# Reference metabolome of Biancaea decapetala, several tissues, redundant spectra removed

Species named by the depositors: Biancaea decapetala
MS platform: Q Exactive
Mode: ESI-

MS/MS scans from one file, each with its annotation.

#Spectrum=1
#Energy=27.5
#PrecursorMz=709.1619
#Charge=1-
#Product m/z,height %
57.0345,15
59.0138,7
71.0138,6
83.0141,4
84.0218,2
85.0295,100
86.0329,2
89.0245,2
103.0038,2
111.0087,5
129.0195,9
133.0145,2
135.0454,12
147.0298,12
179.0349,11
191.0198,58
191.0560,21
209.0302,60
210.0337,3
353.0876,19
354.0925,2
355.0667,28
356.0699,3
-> Ion formula probably C31H33O19-.
Annotated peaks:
- m/z 355.0667 C15H15O10-
- m/z 353.0876 C16H17O9-
- m/z 209.0302 C6H9O8-
- m/z 191.0560 C7H11O6-
- m/z 191.0198 C6H7O7-
- m/z 179.0349 C9H7O4-
- m/z 147.0298 C5H7O5-
- m/z 135.0454 C8H7O2-
- m/z 129.0195 C5H5O4-
- m/z 111.0087 C5H3O3-
- m/z 85.0295 C4H5O2-
- m/z 71.0138 C3H3O2-
- m/z 59.0138 C2H3O2-
- m/z 57.0345 C3H5O-

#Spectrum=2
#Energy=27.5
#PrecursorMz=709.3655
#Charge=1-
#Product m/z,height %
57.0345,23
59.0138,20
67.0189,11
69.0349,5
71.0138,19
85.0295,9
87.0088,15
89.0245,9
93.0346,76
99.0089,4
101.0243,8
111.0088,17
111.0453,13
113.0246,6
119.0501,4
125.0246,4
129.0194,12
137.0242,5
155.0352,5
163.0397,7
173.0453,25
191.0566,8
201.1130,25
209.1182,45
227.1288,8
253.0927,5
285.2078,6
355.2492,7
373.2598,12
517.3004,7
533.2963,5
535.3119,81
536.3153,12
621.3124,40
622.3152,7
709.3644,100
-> Ion formula probably C33H57O16-.
Annotated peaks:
- m/z 709.3644 precursor
- m/z 621.3124 C29H49O14-
- m/z 535.3119 C26H47O11-
- m/z 533.2963 C26H45O11-
- m/z 373.2598 C20H37O6-
- m/z 355.2492 C20H35O5-
- m/z 285.2078 C16H29O4-
- m/z 253.0927 C9H17O8-
- m/z 227.1288 C12H19O4-
- m/z 209.1182 C12H17O3-
- m/z 201.1130 C10H17O4-
- m/z 191.0566 C7H11O6-
- m/z 173.0453 C7H9O5-
- m/z 163.0397 C9H7O3-
- m/z 155.0352 C7H7O4-
- m/z 137.0242 C7H5O3-
- m/z 129.0194 C5H5O4-
- m/z 125.0246 C6H5O3-
- m/z 119.0501 C8H7O-
- m/z 113.0246 C5H5O3-
- m/z 111.0453 C6H7O2-
- m/z 111.0088 C5H3O3-
- m/z 101.0243 C4H5O3-
- m/z 99.0089 C4H3O3-
- m/z 93.0346 C6H5O-
- m/z 89.0245 C3H5O3-
- m/z 87.0088 C3H3O3-
- m/z 85.0295 C4H5O2-
- m/z 71.0138 C3H3O2-
- m/z 69.0349 C4H5O-
- m/z 67.0189 C4H3O-
- m/z 59.0138 C2H3O2-
- m/z 57.0345 C3H5O-

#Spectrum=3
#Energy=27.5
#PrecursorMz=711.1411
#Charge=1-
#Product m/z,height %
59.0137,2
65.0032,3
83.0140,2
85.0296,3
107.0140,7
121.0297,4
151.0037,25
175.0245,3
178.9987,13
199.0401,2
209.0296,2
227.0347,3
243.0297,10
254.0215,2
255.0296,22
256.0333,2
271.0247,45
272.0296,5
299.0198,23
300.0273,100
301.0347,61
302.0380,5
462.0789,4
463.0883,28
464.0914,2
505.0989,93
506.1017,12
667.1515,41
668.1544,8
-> C30H31O20-; most likely C30H32O20 as [M-H]-. No structure assigned. Likely class: Flavonoids.
Possible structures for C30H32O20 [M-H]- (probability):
- 0.12 O=C(O)CC(=O)OCC1OC(Oc2c(-c3ccc(OC4OC(CO)C(O)C(O)C4O)c(O)c3)oc3cc(O)cc(O)c3c2=O)C(O)C(O)C1O
- 0.06 O=C(O)CC(=O)OCC1OC(Oc2cc(-c3oc4cc(O)cc(O)c4c(=O)c3OC3OC(CO)C(O)C(O)C3O)ccc2O)C(O)C(O)C1O (in silico)
- 0.82 something else
Annotated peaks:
- m/z 667.1515 C29H31O18-
- m/z 505.0989 C23H21O13-
- m/z 463.0883 C21H19O12-
- m/z 300.0273 C15H8O7-•
- m/z 243.0297 C13H7O5-

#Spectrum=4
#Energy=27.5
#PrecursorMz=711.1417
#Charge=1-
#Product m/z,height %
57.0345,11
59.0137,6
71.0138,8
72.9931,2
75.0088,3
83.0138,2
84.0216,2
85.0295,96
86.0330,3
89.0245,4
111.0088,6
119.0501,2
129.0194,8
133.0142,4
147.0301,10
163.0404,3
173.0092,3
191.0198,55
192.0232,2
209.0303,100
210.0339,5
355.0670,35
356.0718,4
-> The ion is C30H31O20-.
Annotated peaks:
- m/z 355.0670 C15H15O10-
- m/z 209.0303 C6H9O8-
- m/z 191.0198 C6H7O7-
- m/z 147.0301 C5H7O5-
- m/z 133.0142 C4H5O5-
- m/z 129.0194 C5H5O4-
- m/z 111.0088 C5H3O3-
- m/z 89.0245 C3H5O3-
- m/z 85.0295 C4H5O2-
- m/z 71.0138 C3H3O2-
- m/z 59.0137 C2H3O2-
- m/z 57.0345 C3H5O-

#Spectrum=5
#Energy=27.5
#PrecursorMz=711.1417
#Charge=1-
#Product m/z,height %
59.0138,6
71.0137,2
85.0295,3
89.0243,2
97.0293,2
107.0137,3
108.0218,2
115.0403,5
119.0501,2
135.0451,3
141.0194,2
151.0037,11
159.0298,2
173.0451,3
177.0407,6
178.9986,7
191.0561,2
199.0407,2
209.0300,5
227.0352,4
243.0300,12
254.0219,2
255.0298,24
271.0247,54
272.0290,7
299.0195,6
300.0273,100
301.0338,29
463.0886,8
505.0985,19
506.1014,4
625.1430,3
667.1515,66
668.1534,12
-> quercetin 3-O-(6''-malonyl-glucoside) 7-O-glucoside, O=C(O)CC(=O)OCC1OC(Oc2c(-c3ccc(O)c(O)c3)oc3cc(OC4OC(CO)C(O)C(O)C4O)cc(O)c3c2=O)C(O)C(O)C1O or a close isomer (C30H32O20, [M-H]-). Likely class: Flavonoids.
Possible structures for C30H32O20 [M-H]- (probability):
- 0.15 quercetin 3-O-(6''-malonyl-glucoside) 7-O-glucoside, O=C(O)CC(=O)OCC1OC(Oc2c(-c3ccc(O)c(O)c3)oc3cc(OC4OC(CO)C(O)C(O)C4O)cc(O)c3c2=O)C(O)C(O)C1O
- 0.08 O=C(O)CC(=O)OCC1OC(Oc2c(-c3ccc(OC4OC(CO)C(O)C(O)C4O)c(O)c3)oc3cc(O)cc(O)c3c2=O)C(O)C(O)C1O
- 0.77 something else
Annotated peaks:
- m/z 667.1515 C29H31O18-
- m/z 505.0985 C23H21O13-
- m/z 463.0886 C21H19O12-
- m/z 300.0273 C15H8O7-•
- m/z 243.0300 C13H7O5-
- m/z 209.0300 C6H9O8-
- m/z 177.0407 C6H9O6-
- m/z 115.0403 C5H7O3-
- m/z 59.0138 C2H3O2-

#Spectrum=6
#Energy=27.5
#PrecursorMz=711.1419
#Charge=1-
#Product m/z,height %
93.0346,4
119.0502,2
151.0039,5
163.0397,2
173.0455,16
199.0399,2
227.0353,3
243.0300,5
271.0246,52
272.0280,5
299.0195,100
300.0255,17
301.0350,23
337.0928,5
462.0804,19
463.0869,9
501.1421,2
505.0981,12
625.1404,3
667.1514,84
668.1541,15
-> quercetin 3-O-(6''-malonyl-glucoside) 7-O-glucoside, O=C(O)CC(=O)OCC1OC(Oc2c(-c3ccc(O)c(O)c3)oc3cc(OC4OC(CO)C(O)C(O)C4O)cc(O)c3c2=O)C(O)C(O)C1O or a close isomer (C30H32O20, [M-H]-). Likely class: Flavonoids.
Possible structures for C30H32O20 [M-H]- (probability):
- 0.16 quercetin 3-O-(6''-malonyl-glucoside) 7-O-glucoside, O=C(O)CC(=O)OCC1OC(Oc2c(-c3ccc(O)c(O)c3)oc3cc(OC4OC(CO)C(O)C(O)C4O)cc(O)c3c2=O)C(O)C(O)C1O
- 0.08 O=C(O)CC(=O)OCC1OC(Oc2c(-c3ccc(OC4OC(CO)C(O)C(O)C4O)c(O)c3)oc3cc(O)cc(O)c3c2=O)C(O)C(O)C1O
- 0.76 something else
Annotated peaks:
- m/z 667.1514 C29H31O18-
- m/z 505.0981 C23H21O13-
- m/z 462.0804 C21H18O12-•
- m/z 337.0928 C16H17O8-
- m/z 301.0350 C15H9O7-
- m/z 243.0300 C13H7O5-
- m/z 173.0455 C7H9O5-
- m/z 93.0346 C6H5O-

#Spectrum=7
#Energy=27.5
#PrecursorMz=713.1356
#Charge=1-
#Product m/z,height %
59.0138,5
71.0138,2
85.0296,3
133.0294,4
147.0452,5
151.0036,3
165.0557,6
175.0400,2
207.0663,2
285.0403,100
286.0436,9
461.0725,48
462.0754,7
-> C33H29O18-; most likely C33H30O18 as [M-H]-. No structure assigned. Likely class: Flavonoids.
Annotated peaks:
- m/z 461.0725 C21H17O12-
- m/z 285.0403 C15H9O6-
- m/z 165.0557 C9H9O3-
- m/z 147.0452 C9H7O2-
- m/z 59.0138 C2H3O2-

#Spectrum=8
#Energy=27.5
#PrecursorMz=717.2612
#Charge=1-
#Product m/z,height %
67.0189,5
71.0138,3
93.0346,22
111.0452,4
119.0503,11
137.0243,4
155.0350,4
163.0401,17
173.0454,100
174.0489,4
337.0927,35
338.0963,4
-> Ion formula probably C32H45O18-.
Annotated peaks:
- m/z 337.0927 C16H17O8-
- m/z 173.0454 C7H9O5-
- m/z 163.0401 C9H7O3-
- m/z 119.0503 C8H7O-
- m/z 111.0452 C6H7O2-
- m/z 93.0346 C6H5O-
- m/z 67.0189 C4H3O-
